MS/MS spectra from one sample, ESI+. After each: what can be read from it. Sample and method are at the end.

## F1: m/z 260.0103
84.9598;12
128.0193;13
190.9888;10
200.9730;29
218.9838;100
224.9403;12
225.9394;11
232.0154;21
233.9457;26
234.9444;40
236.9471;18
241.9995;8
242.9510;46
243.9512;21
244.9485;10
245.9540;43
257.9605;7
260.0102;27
No annotation. Retention 0.6 min.

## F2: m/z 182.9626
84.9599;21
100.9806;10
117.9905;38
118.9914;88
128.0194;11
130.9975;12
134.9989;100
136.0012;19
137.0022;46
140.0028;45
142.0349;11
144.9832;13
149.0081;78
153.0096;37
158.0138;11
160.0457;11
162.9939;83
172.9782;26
Not annotated. Retention 0.6 min.

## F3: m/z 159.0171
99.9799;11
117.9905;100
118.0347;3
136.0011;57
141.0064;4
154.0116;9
No annotation. Retention 0.6 min.

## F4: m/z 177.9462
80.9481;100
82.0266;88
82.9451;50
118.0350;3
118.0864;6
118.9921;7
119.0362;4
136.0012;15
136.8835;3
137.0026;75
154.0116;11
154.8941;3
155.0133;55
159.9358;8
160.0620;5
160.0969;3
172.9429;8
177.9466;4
Unassigned. Retention 0.7 min.

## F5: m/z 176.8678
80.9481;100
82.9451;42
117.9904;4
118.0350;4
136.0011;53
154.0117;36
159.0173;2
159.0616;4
No confident match or formula. Retention 0.7 min.

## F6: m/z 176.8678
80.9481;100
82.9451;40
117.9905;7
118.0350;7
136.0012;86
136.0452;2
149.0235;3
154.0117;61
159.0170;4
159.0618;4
Unknown. Retention 0.8 min.

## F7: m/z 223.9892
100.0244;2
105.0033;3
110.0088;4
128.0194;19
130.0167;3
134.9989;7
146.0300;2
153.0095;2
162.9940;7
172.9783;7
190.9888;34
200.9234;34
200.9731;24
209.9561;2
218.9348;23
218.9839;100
Unknown. Retention 0.8 min.

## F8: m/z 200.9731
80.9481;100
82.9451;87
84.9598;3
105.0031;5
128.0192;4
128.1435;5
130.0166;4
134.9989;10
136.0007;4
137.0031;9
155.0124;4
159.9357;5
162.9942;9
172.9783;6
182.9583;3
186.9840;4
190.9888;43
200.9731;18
Unassigned. Retention 0.8 min.

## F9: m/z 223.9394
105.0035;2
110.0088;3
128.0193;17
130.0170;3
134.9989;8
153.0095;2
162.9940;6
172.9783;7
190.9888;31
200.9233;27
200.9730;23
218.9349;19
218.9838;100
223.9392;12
Not annotated. Retention 0.9 min.

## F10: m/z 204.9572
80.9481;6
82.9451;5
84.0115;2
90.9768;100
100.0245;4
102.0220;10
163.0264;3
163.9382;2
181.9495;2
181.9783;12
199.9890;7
Unknown. Retention 0.9 min.

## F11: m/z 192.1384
91.0542;2
100.0245;4
100.0758;6 <C5H10NO+ loss of C7H8>
109.0648;3
110.0088;3
119.0493;100 <C8H7O+ loss of C4H11N>
128.0193;28
146.0300;3
192.1384;86 <precursor>
Composition C12H18NO+; not identified further. Class: Benzene and substituted derivatives. Confidence 1.00. Retention 0.9 min.

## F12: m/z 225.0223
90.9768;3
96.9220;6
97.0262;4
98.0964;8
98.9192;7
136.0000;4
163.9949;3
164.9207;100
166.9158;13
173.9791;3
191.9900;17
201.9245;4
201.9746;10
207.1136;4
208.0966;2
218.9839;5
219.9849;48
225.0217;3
Not annotated. Retention 1.0 min.

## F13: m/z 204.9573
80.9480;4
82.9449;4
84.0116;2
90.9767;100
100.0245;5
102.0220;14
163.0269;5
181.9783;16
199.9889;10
Not annotated. Retention 1.0 min.

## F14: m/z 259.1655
80.9482;4
84.0811;11 <C5H10N+ loss of C7H13NO4>
85.0650;3 <C5H9O+ loss of C7H14N2O3>
96.0809;43 <C6H10N+ loss of C6H13NO4>
97.0649;13 <C6H9O+ loss of C6H14N2O3>
100.1122;13 <C6H14N+ loss of C6H9NO4>
114.0915;3 <C6H12NO+ loss of C6H11NO3>
117.1387;26 <C6H17N2+ loss of C6H6O4>
125.0238;3 <C6H5O3+ loss of C6H18N2O>
128.0708;3 <C6H10NO2+ loss of C6H13NO2>
212.1283;8 <C11H18NO3+ loss of CH5NO>
212.9497;10
217.1188;4 <C9H17N2O4+ loss of C3H6>
224.1282;22 <C12H18NO3+ loss of H2O + NH3>
235.9649;3
241.1547;8 <C12H21N2O3+ loss of H2O>
242.1387;14 <C12H20NO4+ loss of NH3>
259.1661;100 <precursor>
C12H23N2O4+; most likely C12H22N2O4 as [M+H]+. No structure assigned. Confidence 0.72. Retention 1.1 min.

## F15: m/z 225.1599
79.0544;3
81.0702;26 <C6H9+ loss of C6H12N2O2>
98.0965;88 <C6H12N+ loss of C6H9NO2>
115.1230;2
139.0869;2
164.9208;8
178.1221;4 <C11H16NO+ loss of CH5NO>
180.1389;2
191.9900;3
196.1335;6 <C11H18NO2+ loss of CH3N>
201.9745;3
207.1148;2
207.1495;24 <C12H19N2O+ loss of H2O>
208.1334;3
219.9853;12
225.1597;100 <precursor>
Composition C12H21N2O2+; not identified further. Confidence 1.00. Retention 1.2 min.

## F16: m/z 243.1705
79.0544;3
81.0700;21 <C6H9+ loss of C6H14N2O3>
98.0965;79 <C6H12N+ loss of C6H11NO3>
115.1230;4
116.1070;13 <C6H14NO+ loss of C6H9NO2>
128.0706;3
168.1383;3
178.1226;3
196.1332;16 <C11H18NO2+ loss of CH5NO>
207.1492;18 <C12H19N2O+ loss of 2 H2O>
208.1332;6 <C12H18NO2+ loss of H2O + NH3>
214.1438;6 <C11H20NO3+ loss of CH3N>
225.1599;100 <C12H21N2O2+ loss of H2O>
226.1438;36 <C12H20NO3+ loss of NH3>
243.1704;52 <precursor>
Composition C12H23N2O3+; not identified further. Confidence 0.99. Retention 1.2 min.

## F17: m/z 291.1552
80.9482;7
88.0760;14 <C4H10NO+>
110.0602;4 <C6H8NO+ loss of C6H15NO5>
114.0917;3
137.0712;24 <C7H9N2O+ loss of C5H14O5>
151.0871;11 <C8H11N2O+ loss of C4H12O5>
164.9208;3
169.0972;77 <C8H13N2O2+ loss of C4H10O4>
179.0817;71 <C9H11N2O2+ loss of C3H12O4>
181.0974;23 <C9H13N2O2+ loss of C3H10O4>
189.0911;2
193.0973;100 <C10H13N2O2+ loss of C2H10O4>
211.1078;42 <C10H15N2O3+ loss of C2H8O3>
213.1241;5 <C10H17N2O3+ loss of C2H6O3>
231.1347;5 <C10H19N2O4+ loss of C2H4O2>
245.1275;4
249.1448;44 <C10H21N2O5+ loss of C2H2O>
273.1603;6
C12H23N2O6+; most likely C12H22N2O6 as [M+H]+. No structure assigned. Confidence 0.96. Retention 1.2 min.

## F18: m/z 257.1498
84.0806;7 <C5H10N+ loss of C7H11NO4>
85.0649;8 <C5H9O+ loss of C7H12N2O3>
96.0809;79 <C6H10N+ loss of C6H11NO4>
97.0649;10 <C6H9O+ loss of C6H12N2O3>
98.0960;7 <C6H12N+ loss of C6H9NO4>
100.0754;6 <C5H10NO+ loss of C7H11NO3>
112.0758;19 <C6H10NO+ loss of C6H11NO3>
128.0705;12 <C6H10NO2+ loss of C6H11NO2>
197.1277;4 <C10H17N2O2+ loss of C2H4O2>
210.1126;14 <C11H16NO3+ loss of CH5NO>
210.9523;44
221.1284;14 <C12H17N2O2+ loss of 2 H2O>
222.1131;11 <C12H16NO3+ loss of H2O + NH3>
228.1217;7
233.9677;9
239.1392;100 <C12H19N2O3+ loss of H2O>
240.1228;12 <C12H18NO4+ loss of NH3>
257.1487;64 <precursor>
Composition C12H21N2O4+; not identified further. Confidence 0.91. Retention 1.3 min.

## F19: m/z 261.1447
98.0602;5 <C5H8NO+ loss of C6H13NO4>
98.0965;6 <C6H12N+ loss of C5H9NO5>
125.0710;12 <C6H9N2O+ loss of C5H12O4>
127.1232;2
139.0867;46 <C7H11N2O+ loss of C4H10O4>
140.0707;8 <C7H10NO2+ loss of C4H11NO3>
149.0712;2
163.0870;11 <C9H11N2O+ loss of C2H10O4>
167.0820;4
181.0974;21 <C9H13N2O2+ loss of C2H8O3>
183.1131;3
201.1235;40 <C9H17N2O3+ loss of C2H4O2>
214.9034;2
219.1343;100 <C9H19N2O4+ loss of C2H2O>
226.1088;2
243.1342;17 <C11H19N2O4+ loss of H2O>
243.1711;3
261.1451;27 <precursor>
C11H21N2O5+; most likely C11H20N2O5 as [M+H]+. No structure assigned. Confidence 0.79. Retention 1.3 min.
Ranked candidates for C11H20N2O5 [M+H]+: 0.12 pochonicine, CC(=O)NCC1C(O)C(O)C2C(O)CC(CO)N12 | 0.88 none of these

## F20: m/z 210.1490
87.0442;25 <C4H7O2+ loss of C8H13N>
91.0543;4 <C7H7+ loss of C5H13NO2>
105.0697;2 <C8H9+ loss of C4H11NO2>
131.0701;2
146.0300;2
147.1170;3 <C11H15+ loss of CH5NO2>
150.1278;2 <C10H16N+ loss of C2H4O2>
164.0705;1
164.1072;1 <C10H14NO+ loss of C2H6O>
164.1436;6 <C11H18N+ loss of CH2O2>
166.1227;1
167.1546;1
175.0966;13
192.0653;1
192.1015;4
192.1382;6 <C12H18NO+ loss of H2O>
193.1074;1
210.1490;100 <precursor>
Composition C12H20NO2+; not identified further. Confidence 0.99. Retention 1.3 min.

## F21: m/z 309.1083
80.9481;1
144.0657;1
213.0667;1
218.0687;2
219.0762;2 <C11H11N2O3+ loss of C3H6O3>
227.0808;1
229.0980;1
230.0823;1
245.0922;3 <C13H13N2O3+ loss of CH2O2 + H2O>
247.1079;2 <C13H15N2O3+ loss of CH2O3>
255.0768;9 <C14H11N2O3+ loss of 3 H2O>
263.1029;3 <C13H15N2O4+ loss of CH2O2>
273.0873;35 <C14H13N2O4+ loss of 2 H2O>
277.0825;1
291.0980;35 <C14H15N2O5+ loss of H2O>
291.1339;9
292.0806;1
309.1085;100 <precursor>
C14H17N2O6+; most likely C14H16N2O6 as [M+H]+. No structure assigned. Confidence 0.86. Retention 1.4 min.

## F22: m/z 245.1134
84.0811;4
88.0759;9 <C4H10NO+ loss of C6H7NO4>
99.0440;7 <C5H7O2+ loss of C5H10N2O3>
100.0757;4 <C5H10NO+ loss of C5H7NO4>
125.0710;3
128.0706;4
136.0393;6 <C7H6NO2+ loss of C3H11NO3>
140.0708;8 <C7H10NO2+ loss of C3H7NO3>
144.0658;28 <C6H10NO3+ loss of C4H7NO2>
153.0659;4 <C7H9N2O2+ loss of C3H8O3>
181.0970;11 <C9H13N2O2+ loss of CH2O2 + H2O>
185.0922;26 <C8H13N2O3+ loss of C2H4O2>
186.0760;9 <C8H12NO4+ loss of C2H5NO>
199.1085;3
203.1027;100 <C8H15N2O4+ loss of C2H2O>
221.9310;13
227.1036;4 <C10H15N2O4+ loss of H2O>
245.1137;9 <precursor>
Composition C10H17N2O5+; not identified further. Class: Carboxylic acids and derivatives. Confidence 1.00. Retention 1.5 min.

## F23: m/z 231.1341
86.0602;100 <C4H8NO+ loss of C6H11NO3>
100.0758;6 <C5H10NO+ loss of C5H9NO3>
111.0442;7 <C6H7O2+ loss of C4H12N2O2>
128.0708;12 <C6H10NO2+ loss of C4H9NO2>
150.0916;10 <C9H12NO+ loss of CH7NO3>
152.1072;3
178.0865;21 <C10H12NO2+ loss of 2 H2O + NH3>
186.1126;9 <C9H16NO3+ loss of CH3NO>
187.0577;2
196.0968;7 <C10H14NO3+ loss of H2O + NH3>
214.1075;12 <C10H16NO4+ loss of NH3>
231.1334;4 <precursor>
C10H19N2O4+; most likely C10H18N2O4 as [M+H]+. No structure assigned. Class: Carboxylic acids and derivatives. Confidence 0.94. Retention 1.5 min.

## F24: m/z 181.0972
106.0652;11 <C7H8N+ loss of C2H5NO2>
121.0761;2
124.0758;9 <C7H10NO+ loss of C2H3NO>
149.0711;100 <C8H9N2O+ loss of CH4O>
181.0970;10 <precursor>
Composition C9H13N2O2+; not identified further. Confidence 1.00. Retention 1.6 min.

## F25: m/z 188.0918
82.0290;4 <C4H4NO+ loss of C4H10O3>
86.0603;17 <C4H8NO+ loss of C4H6O3>
96.0445;15 <C5H6NO+ loss of C3H8O3>
98.0602;2
99.0440;2
114.0551;42 <C5H8NO2+ loss of C3H6O2>
124.0759;5 <C7H10NO+ loss of CH2O2 + H2O>
128.0707;100 <C6H10NO2+ loss of C2H4O2>
129.0547;3
142.0500;3
142.0867;2
146.0813;82 <C6H12NO3+ loss of C2H2O>
156.0656;40 <C7H10NO3+ loss of CH4O>
170.0810;5 <C8H12NO3+ loss of H2O>
188.0919;11 <precursor>
C8H14NO4+; most likely C8H13NO4 as [M+H]+. No structure assigned. Confidence 0.89. Retention 1.6 min.
Ranked candidates for C8H13NO4 [M+H]+: 0.08 methyl (2S,4R)-1-acetyl-4-hydroxypyrrolidine-2-carboxylate, COC(=O)C1CC(O)CN1C(C)=O | 0.06 methyl (Z)-2-acetamido-4-methoxybut-2-enoate, COCC=C(NC(C)=O)C(=O)OC | 0.86 none of these

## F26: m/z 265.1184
173.1074;1 <C11H13N2+ loss of C2H4O4>
174.0789;7 <C10H10N2O+•>
175.0865;4 <C10H11N2O+ loss of C3H6O3>
175.1219;1
187.0863;2 <C11H11N2O+ loss of C2H6O3>
188.0941;2
191.1174;1
200.9723;1
201.1027;3 <C12H13N2O+ loss of CH2O2 + H2O>
203.1182;3 <C12H15N2O+ loss of CH2O3>
218.9840;6
219.1133;4 <C12H15N2O2+ loss of CH2O2>
221.1290;1
229.0974;9 <C13H13N2O2+ loss of 2 H2O>
237.1240;1
247.1080;27 <C13H15N2O3+ loss of H2O>
247.1454;1
265.1186;100 <precursor>
Composition C13H17N2O4+; not identified further. Confidence 1.00. Retention 1.7 min.

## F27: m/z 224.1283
87.0442;3
93.0700;6 <C7H9+ loss of C5H9NO3>
96.0809;100 <C6H10N+ loss of C6H8O3>
97.0649;22 <C6H9O+ loss of C6H9NO2>
97.0842;92
100.0758;2
121.0650;3
155.9746;6
165.0546;4 <C9H9O3+ loss of C3H9N>
177.9564;2
196.1333;3
200.9724;4
206.0813;4
206.1178;4 <C12H16NO2+ loss of H2O>
218.9844;3
224.1283;34 <precursor>
Composition C12H18NO3+; not identified further. Class: Carboxylic acids and derivatives. Confidence 0.97. Retention 1.7 min.

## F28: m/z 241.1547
85.0649;33 <C5H9O+ loss of C7H12N2O2>
89.0598;3
96.0808;100 <C6H10N+ loss of C6H11NO3>
97.0648;5 <C6H9O+ loss of C6H12N2O2>
195.1228;2
196.1260;9
223.1443;75 <C12H19N2O2+ loss of H2O>
224.1283;3
241.1547;29 <precursor>
Composition C12H21N2O3+; not identified further. Confidence 1.00. Retention 1.8 min.

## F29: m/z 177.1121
87.0444;3
88.9685;3
89.0598;100 <C4H9O2+ loss of C4H8O2>
107.0703;2
128.9508;14
133.0860;7 <C6H13O3+ loss of C2H4O>
135.9455;5
146.9614;7
149.0235;4
177.1136;21 <precursor>
Composition C8H17O4+; not identified further. Confidence 0.98. Retention 1.8 min.

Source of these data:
Source given for the study: environmental samples
Mass spectrometer: Q Exactive
Setting: coral reef
Material: reef water dissolved organic matter
Data set: Moorea2021 Diel PearlJam Recharge
Tags: Coral reefs, DOM
